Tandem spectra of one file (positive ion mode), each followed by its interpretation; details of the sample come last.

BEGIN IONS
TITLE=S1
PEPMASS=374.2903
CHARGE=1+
81.0701 49 C6H9+
83.0858 14 C6H11+
93.0700 11 C7H9+
95.0856 52 C7H11+
97.1013 15 C7H13+
107.0856 14 C8H11+
109.1013 39 C8H13+
121.1014 25 C9H13+
123.1169 26 C9H15+
133.1013 21 C10H13+
135.1168 26 C10H15+
137.1326 13 C10H17+
147.1170 21 C11H15+
149.1326 17 C11H17+
151.1119 16 C10H15O+
161.1327 10 C12H17+
163.1484 13 C12H19+
165.1275 18 C11H17O+
173.1326 11 C13H17+
223.1692 9
223.2054 10 C15H27O+
229.1953 44 C17H25+
231.2112 12 C17H27+
237.1852 27
239.1795 10
247.2059 58 C17H27O+
249.2216 18 C17H29O+
257.1903 15 C18H25O+
265.2165 28 C17H29O2+
275.2009 60 C18H27O2+ (loss of C2H13NO3)
279.2321 100 C18H31O2+ (loss of C2H9NO3)
281.2477 10 C18H33O2+ (loss of C2H7NO3)
293.2113 85 C18H29O3+ (loss of C2H11NO2)
307.2278 11 C19H31O3+ (loss of CH9NO2)
311.2218 70 C18H31O4+ (loss of C2H9NO)
325.2375 57 C19H33O4+ (loss of CH7NO)
END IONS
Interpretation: Likely formula C20H36O5 ([M+NH4]+, ion C20H40NO5+). Retention time: 10.5 min.

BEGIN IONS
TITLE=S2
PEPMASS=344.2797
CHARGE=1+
81.0701 4
83.0858 3
90.0551 22
93.0699 2
95.0857 3
97.1013 3
107.0856 3
109.1013 4
119.0857 2
121.1014 4
123.1169 3
133.1013 3
135.1170 4
137.0963 1
147.1170 2
149.1327 2
151.1120 1
161.1325 2
163.1486 2
165.1276 3
175.1478 2
177.1640 1
179.1435 3
193.1589 2
231.2111 5 C17H27+
241.1948 3
249.2216 16 C17H29O+ (loss of C2H9NO3)
259.2061 4 C18H27O+ (loss of CH11NO3)
267.2321 2
277.2166 100 C18H29O2+ (loss of CH9NO2)
291.2314 1
295.2271 8 C18H31O3+ (loss of CH7NO)
309.2430 5 C19H33O3+ (loss of H2O + NH3)
313.2376 10 C18H33O4+ (loss of CH5N)
326.2696 4 C19H36NO3+ (loss of H2O)
327.2536 3
END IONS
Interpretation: The ion is C19H38NO4+. Retention time: 10.5 min.

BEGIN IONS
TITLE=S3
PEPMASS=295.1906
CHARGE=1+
81.0701 16 C6H9+
83.0861 9 C6H11+
90.9771 9
93.0700 14 C7H9+
95.0857 24 C7H11+
97.1017 10 C7H13+
105.0702 7 C8H9+
107.0859 14 C8H11+
109.1012 18 C8H13+
115.0393 7 C5H7O3+
119.0861 14 C9H11+
121.1014 14 C9H13+
123.0442 8 C7H7O2+
123.0810 10 C8H11O+
123.1173 13 C9H15+
133.1012 16 C10H13+
135.1175 12 C10H15+
137.0962 16 C9H13O+
137.1329 7 C10H17+
147.1174 14 C11H15+
149.1327 17 C11H17+
155.0710 7 C8H11O3+
161.1330 16 C12H17+
165.0921 9 C10H13O2+
179.1069 100 C11H15O2+
203.1798 7 C15H23+ (loss of C2H4O4)
211.1324 18 C12H19O3+ (loss of C5H8O)
217.1953 27 C16H25+ (loss of CH2O4)
221.1908 14 C15H25O+ (loss of C2H2O3)
235.2063 26
245.1917 12
249.2210 19
263.1657 60
263.2016 63
277.2174 32
295.1921 49 C17H27O4+ (precursor)
END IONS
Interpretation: The ion is C17H27O4+. May be an in-source fragment. Retention time: 10.5 min.

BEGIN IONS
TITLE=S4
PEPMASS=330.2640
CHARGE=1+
79.0546 3
81.0701 9 C6H9+
83.0857 5 C6H11+
91.0544 4 C7H7+
93.0701 9 C7H9+
95.0857 11 C7H11+
97.1013 6 C7H13+
107.0857 9 C8H11+
109.1014 8 C8H13+
119.0857 14 C9H11+
121.1013 19 C9H13+
123.0810 3
123.1166 4 C9H15+
131.0857 3
133.1013 8 C10H13+
135.1169 13 C10H15+
137.0963 17 C9H13O+
145.1015 4
147.1170 10 C11H15+
149.1328 5 C11H17+
151.1123 4 C10H15O+
155.1070 5 C9H15O2+
161.1328 8 C12H17+
165.0910 3
165.1271 4
179.1430 3
201.1123 35 C10H17O4+
217.1952 16 C16H25+
227.1802 8 C17H23+
235.2061 16 C16H27O+ (loss of C2H9NO3)
245.1907 7 C17H25O+ (loss of CH11NO3)
263.2009 66 C17H27O2+ (loss of CH9NO2)
281.2115 20 C17H29O3+ (loss of CH7NO)
295.2274 13 C18H31O3+ (loss of H2O + NH3)
299.2220 100 C17H31O4+ (loss of CH5N)
313.2378 5 C18H33O4+ (loss of NH3)
END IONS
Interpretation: The ion is C18H36NO4+. Retention time: 10.4 min.

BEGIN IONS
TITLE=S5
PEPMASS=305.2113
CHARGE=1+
79.0546 21 C6H7+
81.0701 37 C6H9+
83.0859 16 C6H11+
91.0543 30 C7H7+
93.0699 25 C7H9+
95.0856 21 C7H11+
97.1013 39 C7H13+
105.0700 23 C8H9+
107.0858 26 C8H11+
109.1014 20 C8H13+
117.0700 15 C9H9+
119.0857 37 C9H11+
121.1015 15 C9H13+
125.0963 53 C8H13O+
129.0702 9 C10H9+
131.0858 38 C10H11+
133.1013 16 C10H13+
135.0804 20 C9H11O+
143.0863 20 C11H11+
145.1013 37 C11H13+
147.0805 30 C10H11O+
147.1171 15 C11H15+
153.0914 10 C9H13O2+
157.1012 15 C12H13+
159.1171 17 C12H15+
161.0961 17 C11H13O+
171.1174 13 C13H15+
175.1117 11 C12H15O+
185.1331 9 C14H17+
203.1276 33
227.1804 20 C17H23+ (loss of C2H6O3)
231.1748 47 C16H23O+ (loss of C3H6O2)
245.1909 35 C17H25O+ (loss of C2H4O2)
255.1743 17 C18H23O+ (loss of CH6O2)
273.1852 100 C18H25O2+ (loss of CH4O)
305.2111 35 C19H29O3+ (precursor)
END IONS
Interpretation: The ion is C19H29O3+. Retention time: 10.4 min.
Possible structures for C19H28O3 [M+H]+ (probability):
  CCC=CC=C1C(=O)C=CC1CCCCCCCC(=O)OC (20%)
  other (80%)

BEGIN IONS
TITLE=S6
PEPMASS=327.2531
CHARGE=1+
81.0701 21 C6H9+
83.0858 14 C6H11+
93.0702 10 C7H9+
95.0856 29 C7H11+
97.1011 12 C7H13+
105.0701 8 C8H9+
107.0855 14 C8H11+
109.1013 23 C8H13+
119.0856 13 C9H11+
121.1015 16 C9H13+
123.1169 12 C9H15+
125.0963 7 C8H13O+
133.1013 16 C10H13+
135.1170 11 C10H15+
137.0960 10 C9H13O+
137.1329 10 C10H17+
139.1117 8 C9H15O+
147.1169 15 C11H15+
149.1327 11 C11H17+
151.1120 12 C10H15O+
161.1325 16 C12H17+
163.1482 7 C12H19+
165.1276 11 C11H17O+
175.1483 10 C13H19+
179.1427 11 C12H19O+
217.1956 13 C16H25+
231.2111 18 C17H27+ (loss of C2H8O4)
235.2060 12 C16H27O+ (loss of C3H8O3)
249.2219 23 C17H29O+ (loss of C2H6O3)
259.2053 14 C18H27O+ (loss of CH8O3)
263.2013 29 C17H27O2+ (loss of C2H8O2)
277.2164 100 C18H29O2+ (loss of CH6O2)
295.1715 8
295.2270 34 C18H31O3+ (loss of CH4O)
309.2447 10
313.2374 12 C18H33O4+ (loss of CH2)
END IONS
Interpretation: Likely formula C19H34O4 ([M+H]+, ion C19H35O4+). Likely class: Fatty Acyls. Retention time: 10.4 min.
Possible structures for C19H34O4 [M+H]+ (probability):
  dimethyl heptadec-8-enedioate, COC(=O)CCCCCCC=CCCCCCCCC(=O)OC (21%)
  other (79%)

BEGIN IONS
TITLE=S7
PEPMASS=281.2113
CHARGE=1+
79.0546 15 C6H7+
81.0702 47 C6H9+
83.0857 11 C6H11+
85.0648 10 C5H9O+
91.0543 12 C7H7+
93.0700 36 C7H9+
95.0493 7 C6H7O+
95.0857 61 C7H11+
99.0805 14 C6H11O+
105.0698 10 C8H9+
107.0857 34 C8H11+
109.0649 69 C7H9O+
109.1013 32 C8H13+
119.0856 19 C9H11+
121.1013 62 C9H13+
123.0805 17 C8H11O+
123.1170 16 C9H15+
131.0858 14 C10H11+
133.1012 55 C10H13+
135.1169 26 C10H15+
137.0963 56 C9H13O+
147.1168 27 C11H15+
149.0964 28 C10H13O+
149.1323 11 C11H17+
151.1121 10 C10H15O+
161.1327 18 C12H17+
165.1275 15 C11H17O+
167.1069 23 C10H15O2+
179.1070 8 C11H15O2+
203.1798 66 C15H23+ (loss of C2H6O3)
213.1639 21 C16H21+ (loss of CH8O3)
221.1903 18 C15H25O+ (loss of C2H4O2)
231.1746 54 C16H23O+ (loss of CH6O2)
249.1853 100 C16H25O2+ (loss of CH4O)
263.2018 12 C17H27O2+ (loss of H2O)
281.2125 15 C17H29O3+ (precursor)
END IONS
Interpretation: The ion is C17H29O3+. Retention time: 10.4 min.

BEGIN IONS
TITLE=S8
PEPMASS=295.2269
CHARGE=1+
81.0702 30 C6H9+
83.0857 22 C6H11+
90.9767 14
93.0700 17 C7H9+
95.0859 37 C7H11+
97.1013 16 C7H13+
105.0704 13 C8H9+
107.0857 23 C8H11+
109.1014 40 C8H13+
119.0857 30 C9H11+
121.1015 29 C9H13+
123.0806 13 C8H11O+
123.1171 17 C9H15+
125.0963 11 C8H13O+
133.1014 36 C10H13+
135.1172 23 C10H15+
137.0964 13 C9H13O+
137.1322 13 C10H17+
147.1169 35 C11H15+
149.1332 15 C11H17+
159.1168 12 C12H15+
161.1326 23 C12H17+
165.0915 19 C10H13O2+
165.1279 15 C11H17O+
175.1488 13 C13H19+
179.1066 19 C11H15O2+
203.1790 14 C15H23+ (loss of C3H8O3)
217.1953 51 C16H25+ (loss of C2H6O3)
221.1902 19 C15H25O+ (loss of C3H6O2)
235.1694 17 C15H23O2+ (loss of C3H8O)
235.2058 52 C16H27O+ (loss of C2H4O2)
245.1902 25 C17H25O+ (loss of CH6O2)
263.1653 19
263.2011 100 C17H27O2+ (loss of CH4O)
277.2160 30 C18H29O2+ (loss of H2O)
295.2269 32 C18H31O3+ (precursor)
END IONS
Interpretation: The ion is C18H31O3+. Retention time: 10.4 min.

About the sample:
Source given for the study: environmental samples
Material: marine dissolved organic matter, PPL extract
Extract: PPL solid-phase extraction
Method: laboratory 1
Title: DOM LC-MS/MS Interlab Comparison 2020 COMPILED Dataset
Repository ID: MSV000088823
